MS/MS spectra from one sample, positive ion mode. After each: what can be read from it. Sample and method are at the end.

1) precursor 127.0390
81.0335;100 <C5H5O+ loss of CH2O2>, 127.0391;64 <C6H7O3+ precursor>, 109.0285;56 <C6H5O2+ loss of H2O>, 81.0699;25, 67.0544;25, 109.1012;18, 57.0338;11 <C3H5O+ loss of C3H2O2>, 53.0389;9 <C4H5+ loss of C2H2O3>, 71.0492;9 <C4H7O+ loss of C2O2>, 85.0648;9,
109.0648;8, 99.0441;7 <C5H7O2+ loss of CO>, 57.0702;7, 85.0284;7 <C4H5O2+ loss of C2H2O>
Annotation: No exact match. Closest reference: 3,4-dihydroxyphenylglycol, OCC(O)c1ccc(O)c(O)c1 ([M+H-H2O]+ 153.0546), shifted by -26.0157 (-C2H2). That gives C6H7O3+. Treat the relationship as a lead only. Observed at 0.1 min.

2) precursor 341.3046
341.3047;100 <C21H41O3+ precursor>, 57.0702;48 <C4H9+>, 71.0856;38 <C5H11+>, 95.0856;32 <C7H11+>, 85.1012;26 <C6H13+>, 81.0699;24 <C6H9+>, 83.0855;21 <C6H11+>, 109.1012;19 <C8H13+>, 69.0699;18 <C5H9+>, 97.1012;14 <C7H13+>,
57.0337;12 <C3H5O+>, 67.0543;11 <C5H7+>, 123.1169;11 <C9H15+>, 111.1167;8 <C8H15+>
Annotation: The ion is C21H41O3+. Confidence 1.00. Observed at 0.2 min.

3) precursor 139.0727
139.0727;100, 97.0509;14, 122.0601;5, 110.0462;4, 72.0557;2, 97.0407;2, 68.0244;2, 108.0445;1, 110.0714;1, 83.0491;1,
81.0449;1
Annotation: The ion is C4H7N6+. May be an in-source fragment. Confidence 0.97. Observed at 0.3 min.

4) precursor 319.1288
123.0553;100 <C6H7N2O+>, 319.1283;62 <C16H19N2O5+ precursor>, 95.0492;31 <C6H7O+>, 119.0492;30 <C8H7O+>, 101.0598;21 <C5H9O2+>, 57.0338;12 <C3H5O+>, 137.0598;8 <C8H9O2+>, 107.0492;8 <C7H7O+>, 118.0863;8 <C5H12NO2+>, 81.0700;7 <C6H9+>,
79.0543;5 <C6H7+>, 113.0598;5 <C6H9O2+>, 67.0544;4 <C5H7+>
Annotation: Best ion formula, uncertain: C16H19N2O5+. Another ion of the same compound would help confirm this. Confidence 0.63. Observed at 0.3 min.

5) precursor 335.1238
335.1237;100 <C16H19N2O6+ precursor>, 123.0553;57 <C6H7N2O+>, 99.0441;22 <C5H7O2+>, 117.0547;16 <C5H9O3+>, 71.0492;13 <C4H7O+>, 139.0391;12 <C7H7O3+>, 57.0338;9 <C3H5O+>, 121.0285;8 <C7H5O2+>, 293.0582;7, 288.0527;5,
270.0424;5, 59.0494;5 <C3H7O+>, 95.0492;5 <C6H7O+>, 73.0285;5 <C3H5O2+>
Annotation: Formula only (level 4): C16H18N2O6, [M+H]+. Observed at 0.5 min.

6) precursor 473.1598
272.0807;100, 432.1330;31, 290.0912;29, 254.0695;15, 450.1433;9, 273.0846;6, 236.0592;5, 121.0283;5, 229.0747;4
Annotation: No annotation. Observed at 2.0 min.

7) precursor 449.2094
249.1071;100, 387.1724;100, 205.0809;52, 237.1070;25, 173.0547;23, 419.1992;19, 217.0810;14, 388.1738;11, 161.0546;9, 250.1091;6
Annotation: Unassigned. Observed at 2.5 min.

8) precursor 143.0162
143.0161;100 <C6H7O2S+ precursor>, 87.0263;76 <C4H7S+ loss of C2O2>, 115.0212;58 <C5H7OS+ loss of CO>, 125.0234;13, 120.0236;11, 81.0335;9 <C5H5O+ loss of CH2OS>, 55.0546;6 <C4H7+ loss of C2O2S>, 85.0107;5 <C4H5S+ loss of C2H2O2>, 97.0648;4, 97.0284;4 <C5H5O2+ loss of CH2S>,
97.0112;4 <C5H5S+ loss of CH2O2>, 98.0600;4, 53.0390;4 <C4H5+ loss of C2H2O2S>, 58.9952;3 <C2H3S+ loss of C4H4O2>
Annotation: The ion is C6H7O2S+. Confidence 0.93. Observed at 2.6 min.

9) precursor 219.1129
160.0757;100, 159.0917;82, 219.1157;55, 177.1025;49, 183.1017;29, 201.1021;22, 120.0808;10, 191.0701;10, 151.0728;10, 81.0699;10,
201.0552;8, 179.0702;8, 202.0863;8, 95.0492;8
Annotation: No annotation. Observed at 2.6 min.

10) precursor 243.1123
195.0917;100 <C13H11N2+ loss of CH4O2>, 243.1129;58 <C14H15N2O2+ precursor>, 225.1022;22 <C14H13N2O+ loss of H2O>, 123.1168;11, 102.0914;8, 171.1254;7, 196.0951;7, 58.0654;7 <C3H8N+>, 202.1075;5, 81.0699;5 <C6H9+>,
151.0726;4, 193.1386;4
Annotation: C14H15N2O2+; most likely C14H14N2O2 as [M+H]+. No structure assigned. Confidence 0.91. Observed at 2.7 min.
Structure candidates for C14H14N2O2 [M+H]+, most likely first: Fusarindole C, OCCC(O)c1nccc2c1[nH]c1ccccc12: 0.49 | other: 0.51

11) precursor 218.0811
200.0706;100 <C12H10NO2+ loss of H2O>, 172.0756;95 <C11H10NO+ loss of CH2O2>, 95.0492;91 <C6H7O+>, 144.0808;45 <C10H10N+ loss of C2H2O3>, 190.0863;39 <C11H12NO2+ loss of CO>, 218.0803;39 <C12H12NO3+ precursor>, 176.0704;30 <C10H10NO2+ loss of C2H2O>, 176.9719;21, 111.0440;16 <C6H7O2+>, 182.0600;16 <C12H8NO+ loss of 2 H2O>,
160.0759;16 <C10H10NO+ loss of C2H2O2>, 162.0910;13 <C10H12NO+ loss of C2O2>, 154.0650;13 <C11H8N+ loss of CH2O2 + H2O>, 188.0708;13 <C11H10NO2+ loss of CH2O>
Annotation: The ion is C12H12NO3+. Confidence 0.99. Observed at 2.7 min.
Structure candidates for C12H13NO4 [M+H-H2O]+, most likely first: O=Cc1ccc(CO)n1Cc1ccc(CO)o1: 0.30 | other: 0.70

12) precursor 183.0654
123.0440;100 <C7H7O2+ loss of C2H4O2>, 95.0491;46 <C6H7O+ loss of C3H4O3>, 155.0702;38 <C8H11O3+ loss of CO>, 113.9637;20, 140.0468;19 <C7H8O3+•>, 139.0753;15 <C8H11O2+ loss of CO2>, 125.0597;14 <C7H9O2+ loss of C2H2O2>, 183.0661;13 <C9H11O4+ precursor>, 167.0702;9, 131.9743;9,
165.0910;8, 141.0548;7 <C7H9O3+ loss of C2H2O>, 159.9691;7, 141.9586;6
Annotation: The ion is C9H11O4+. Confidence 1.00. Observed at 2.7 min.

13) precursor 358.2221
144.1020;100 <C7H14NO2+>, 358.2221;41 <C18H32NO6+ precursor>, 87.0441;29 <C4H7O2+>, 123.1169;26 <C9H15+>, 81.0700;9 <C6H9+>, 272.0804;8, 145.1053;5, 84.0808;5 <C5H10N+>, 104.0707;5 <C4H10NO2+>, 115.0391;5 <C5H7O3+>,
170.1177;4 <C9H16NO2+>, 147.0443;4 <C9H7O2+>
Annotation: The ion is C18H32NO6+. Confidence 0.91. Observed at 2.8 min.

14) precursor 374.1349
342.1082;100 <C17H16N3O5+ loss of CH4O>, 147.0553;44 <C8H7N2O+>, 374.1341;20 <C18H20N3O6+ precursor>, 343.1113;12
Annotation: Formula only (level 4): C18H19N3O6, [M+H]+. Observed at 3.0 min.

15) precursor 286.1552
245.1285;100 <C14H17N2O2+ loss of C2H3N>, 120.0808;52 <C8H10N+>, 70.0652;22 <C4H8N+>, 98.0601;12 <C5H8NO+>, 246.1318;9, 217.1335;4 <C13H17N2O+ loss of C3H3NO>
Annotation: Best ion formula, uncertain: C16H20N3O2+. Confidence 0.79. Observed at 3.1 min.

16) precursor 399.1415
399.1411;100 <C20H24NaO7+ precursor>, 202.0602;14 <C10H11NaO3+•>, 272.0804;3, 339.0273;2, 57.0701;2 <C4H9+>, 199.0730;2 <C11H12NaO2+>, 203.0650;1, 102.0914;1, 123.1169;1 <C9H15+>, 147.0652;1 <C6H11O4+>,
151.0735;1 <C7H12NaO2+>, 151.0387;1 <C8H7O3+>, 95.0855;1 <C7H11+>, 89.0595;1 <C4H9O2+>
Annotation: C20H24NaO7+; most likely C20H24O7 as [M+Na]+. No structure assigned. Confidence 0.94. Observed at 3.2 min.
Structure candidates for C20H24O7 [M+Na]+, most likely first: COc1cc(C(O)C(CO)Oc2ccc(C=CCO)cc2OC)ccc1O: 0.43 | other: 0.57

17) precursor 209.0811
209.0808;100 <C11H13O4+ precursor>, 177.0546;82 <C10H9O3+ loss of CH4O>, 55.0182;56 <C3H3O+>, 191.0703;55 <C11H11O3+ loss of H2O>, 149.0598;38 <C9H9O2+ loss of C2H4O2>, 167.0703;24, 151.0390;24, 145.0284;23 <C9H5O2+ loss of C2H8O2>, 121.0648;22 <C8H9O+ loss of C3H4O3>, 84.9597;21,
131.0491;18 <C9H7O+ loss of C2H6O3>, 163.0750;14, 181.0857;12, 103.0542;11 <C8H7+>
Annotation: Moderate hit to Sinapaldehyde, COc1cc(C=CC=O)cc(OC)c1O; C11H12O4 as [M+H]+. The formula is firmer than the structure. Observed at 3.4 min.

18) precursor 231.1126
231.1132;100 <C13H15N2O2+ precursor>, 216.0894;12 <C12H12N2O2+•>, 214.0864;12 <C13H12NO2+ loss of NH3>, 125.0710;9 <C6H9N2O+>, 197.0269;6, 144.0808;4 <C10H10N+ loss of C3H5NO2>, 107.0604;4 <C6H7N2+>, 135.0805;4 <C9H11O+ loss of C4H4N2O>, 178.0568;3, 180.0238;2,
130.0864;2, 107.0856;2 <C8H11+>, 151.0727;2, 199.0873;2 <C12H11N2O+ loss of CH4O>
Annotation: C13H15N2O2+; most likely C13H14N2O2 as [M+H]+. No structure assigned. Confidence 0.82. Observed at 3.4 min.

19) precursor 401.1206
401.1200;100 <C19H22NaO8+ precursor>, 177.0547;18 <C10H9O3+>, 167.0703;13 <C9H11O3+>, 81.0335;11 <C5H5O+>, 235.0966;6 <C13H15O4+>, 291.1181;5, 248.0916;3, 204.0392;3 <C9H9NaO4+•>, 151.0732;3 <C7H12NaO2+>, 137.0599;3 <C8H9O2+>,
361.0406;3, 74.9310;2, 145.0282;2 <C9H5O2+>, 188.9865;2
Annotation: C19H22NaO8+; most likely C19H22O8 as [M+Na]+. No structure assigned. Confidence 0.98. Observed at 3.5 min.
Structure candidates for C19H22O8 [M+Na]+, most likely first: COc1cc(C(O)C(CO)Oc2c(OC)cc(C=O)cc2OC)ccc1O: 0.11 | COC(=O)c1ccc(OC(CO)C(O)c2ccc(O)c(OC)c2)c(OC)c1: 0.09 | other: 0.80

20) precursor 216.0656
198.0551;100 <C12H8NO2+ loss of H2O>, 170.0601;98 <C11H8NO+ loss of CH2O2>, 142.0652;40 <C10H8N+ loss of C2H2O3>, 216.0652;6 <C12H10NO3+ precursor>, 199.0587;6, 171.0636;6, 139.0867;5, 151.9375;5, 173.1003;5
Annotation: C12H10NO3+; most likely C12H9NO3 as [M+H]+. No structure assigned. Confidence 0.94. Observed at 3.5 min.

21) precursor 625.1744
361.0894;100 <C16H18NaO8+>, 379.0998;63 <C16H20NaO9+>, 205.0472;39 <C9H10NaO4+>, 287.0738;33 <C10H16NaO8+>, 421.1107;12 <C18H22NaO10+>, 403.0995;12 <C18H20NaO9+>, 362.0926;9, 380.1032;6, 449.2438;5, 84.0808;4
Annotation: C26H34NaO16+; most likely C26H34O16 as [M+Na]+. No structure assigned. Class: Cinnamic acids and derivatives. Confidence 0.99. Observed at 3.6 min.

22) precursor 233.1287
215.1180;100 <C13H15N2O+ loss of H2O>, 233.1294;41 <C13H17N2O2+ precursor>, 216.1213;7, 187.1234;6 <C12H15N2+ loss of CH2O2>
Annotation: C13H17N2O2+; most likely C13H16N2O2 as [M+H]+. No structure assigned. Confidence 0.74. Observed at 3.6 min.

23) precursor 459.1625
459.1621;100 <C22H28NaO9+ precursor>, 232.0707;84 <C11H13NaO4+•>, 233.0754;7, 411.0875;5, 423.0870;5, 217.0474;4 <C10H10NaO4+>
Annotation: C22H28NaO9+; most likely C22H28O9 as [M+Na]+. No structure assigned. Confidence 0.96. Observed at 3.6 min.
Structure candidates for C22H28O9 [M+Na]+, most likely first: COc1cc(C(O)C(CO)Oc2c(OC)cc(C=CCO)cc2OC)cc(OC)c1O: 0.46 | other: 0.54

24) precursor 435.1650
167.0703;100 <C9H11O3+>, 181.0496;75 <C9H9O4+>, 233.0809;65 <C13H13O4+>, 417.1540;54 <C22H25O8+ loss of H2O>, 221.0807;15 <C12H13O4+>, 107.0492;14 <C7H7O+>, 263.0917;10 <C14H15O5+>, 205.0860;9 <C12H13O3+>, 201.0548;9 <C12H9O3+>, 418.1573;9,
235.0964;8 <C13H15O4+>, 251.0912;8 <C13H15O5+>, 187.0754;8 <C12H11O2+>, 387.1440;7 <C21H23O7+ loss of CH4O2>
Annotation: C22H27O9+; most likely C22H26O9 as [M+H]+. No structure assigned. Confidence 1.00. Observed at 3.6 min.
Structure candidates for C22H26O9 [M+H]+, most likely first: Ciwujiatone, COc1cc(C(=O)C2COC(c3cc(OC)c(O)c(OC)c3)C2CO)cc(OC)c1O: 0.45 | COc1cc(C2OCC3C2COC3(O)c2cc(OC)c(O)c(OC)c2)cc(OC)c1O (in silico): 0.03 | other: 0.52

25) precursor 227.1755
86.0964;100 <C5H12N+>, 227.1755;84 <C12H23N2O2+ precursor>, 199.1806;26 <C11H23N2O+ loss of CO>, 154.1591;23 <C10H20N+ loss of C2H3NO2>, 182.1540;22 <C11H20NO+ loss of CH3NO>, 114.0914;11 <C6H12NO+>, 209.1174;7, 167.0703;6
Annotation: The ion is C12H23N2O2+. Confidence 1.00. Observed at 3.7 min.

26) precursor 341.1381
137.0598;100 <C8H9O2+>, 175.0754;35 <C11H11O2+>, 251.1067;22 <C17H15O2+ loss of C3H6O3>, 311.1277;22 <C19H19O4+ loss of CH2O>, 187.0754;20 <C12H11O2+>, 161.0598;18 <C10H9O2+>, 279.1014;18 <C18H15O3+ loss of C2H6O2>, 199.0754;10 <C13H11O2+>, 130.0652;10, 341.1376;9 <C20H21O5+ precursor>,
291.1014;8 <C19H15O3+ loss of CH6O2>, 219.0805;8 <C16H11O+>, 247.0754;6 <C17H11O2+ loss of C3H10O3>, 309.1117;5 <C19H17O4+ loss of CH4O>
Annotation: The ion is C20H21O5+. Confidence 1.00. Observed at 3.8 min.

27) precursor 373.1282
219.0653;100 <C12H11O4+>, 175.0755;96 <C11H11O2+>, 137.0599;81 <C8H9O2+>, 201.0547;26 <C12H9O3+>, 231.0652;16 <C13H11O4+>, 160.0519;10 <C10H8O2+•>, 355.1168;10 <C20H19O6+ loss of H2O>, 333.0628;10, 187.0754;9 <C12H11O2+>, 167.0706;8 <C9H11O3+>,
271.0962;8 <C16H15O4+>, 176.0790;7, 220.0691;7, 337.1081;6 <C20H17O5+ loss of 2 H2O>
Annotation: The ion is C20H21O7+. Confidence 1.00. Observed at 3.8 min.

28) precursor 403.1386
219.0654;100 <C12H11O4+>, 175.0755;97 <C11H11O2+>, 155.0704;42 <C8H11O3+>, 167.0704;39 <C9H11O3+>, 231.0653;35 <C13H11O4+>, 201.0547;29 <C12H9O3+>, 144.0809;21, 107.0493;13 <C7H7O+>, 301.1073;11 <C17H17O5+>, 160.0520;10 <C10H8O2+•>,
151.0726;10, 220.0691;9, 123.0441;9 <C7H7O2+>, 140.0472;9
Annotation: C21H23O8+; most likely C21H22O8 as [M+H]+. No structure assigned. Confidence 0.94. Observed at 3.8 min.

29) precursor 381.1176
177.0547;100 <C10H9O3+>, 127.0391;26 <C6H7O3+>, 145.0285;20 <C9H5O2+>, 109.0285;15 <C6H5O2+>, 99.0442;14 <C5H7O2+>, 97.0285;9 <C5H5O2+>, 147.0441;7 <C9H7O2+>, 178.0581;7, 81.0336;4 <C5H5O+>, 235.1442;4
Annotation: The ion is C18H21O9+. Confidence 0.99. Observed at 3.9 min.
Structure candidates for C18H22O10 [M+H-H2O]+, most likely first: COc1cc(C=CC(=O)OCC2OC(O)C(O)C(OC(C)=O)C2O)ccc1O (in silico): 0.09 | COc1cc(C=CC(=O)OC2C(O)OC(CO)C(O)C2OC(C)=O)ccc1O: 0.05 | COc1cc(C=CC(=O)OCC2OC(O)C(O)C(O)C2OC(C)=O)ccc1O (in silico): 0.03 | other: 0.83

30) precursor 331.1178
253.0860;100 <C16H13O3+ loss of C2H6O3>, 177.0547;52 <C10H9O3+>, 161.0598;48 <C10H9O2+>, 225.0910;44 <C15H13O2+>, 313.1071;41 <C18H17O5+ loss of H2O>, 285.1123;41 <C17H17O4+ loss of CH2O2>, 137.0598;39 <C8H9O2+>, 221.0598;19 <C15H9O2+>, 163.0728;19, 145.0284;18 <C9H5O2+>,
254.0917;16, 301.1070;14 <C17H17O5+ loss of CH2O>, 149.0598;13 <C9H9O2+>, 281.0810;13 <C17H13O4+ loss of CH6O2>
Annotation: The ion is C18H19O6+. Confidence 0.99. Observed at 3.9 min.

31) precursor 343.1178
325.1069;100 <C19H17O5+ loss of H2O>, 307.0964;84 <C19H15O4+ loss of 2 H2O>, 265.0860;80 <C17H13O3+ loss of C2H6O3>, 293.0808;77 <C18H13O4+ loss of CH6O2>, 201.0547;42 <C12H9O3+>, 137.0598;37 <C8H9O2+>, 237.0909;28 <C16H13O2+>, 233.0598;25 <C16H9O2+>, 297.1118;24 <C18H17O4+ loss of CH2O2>, 292.0732;23 <C18H12O4+•>,
278.0537;21, 175.0753;19 <C11H11O2+>, 250.0625;15 <C16H10O3+•>, 310.0833;13 <C18H14O5+•>
Annotation: The ion is C19H19O6+. Confidence 1.00. Observed at 3.9 min.

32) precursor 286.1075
177.0547;100 <C10H9O3+>, 286.1075;41 <C16H16NO4+ precursor>, 145.0284;19 <C9H5O2+>, 110.0601;12 <C6H8NO+>, 113.0597;6 <C6H9O2+>, 178.0580;5
Annotation: C16H16NO4+; most likely C16H15NO4 as [M+H]+. No structure assigned. Confidence 1.00. Observed at 3.9 min.

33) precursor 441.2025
177.0547;100 <C10H9O3+ feruloyl acylium>, 265.1548;31 <C14H21N2O3+>, 145.0284;17 <C9H5O2+>, 178.0581;7, 248.1282;4 <C14H18NO3+>
Annotation: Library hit: Diferuloyl putrescine; C24H28N2O6; [M+H]+; COc1cc(C=CC(=O)NCCCCNC(=O)C=Cc2ccc(O)c(OC)c2)ccc1O. Observed at 4.0 min.

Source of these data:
Mass spectrometer: Q Exactive
Run type: blank
Method: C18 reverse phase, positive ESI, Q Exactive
Title: Chemical and Genetic Fungal Diversity
Tags: LCMS, ALTERNARIA
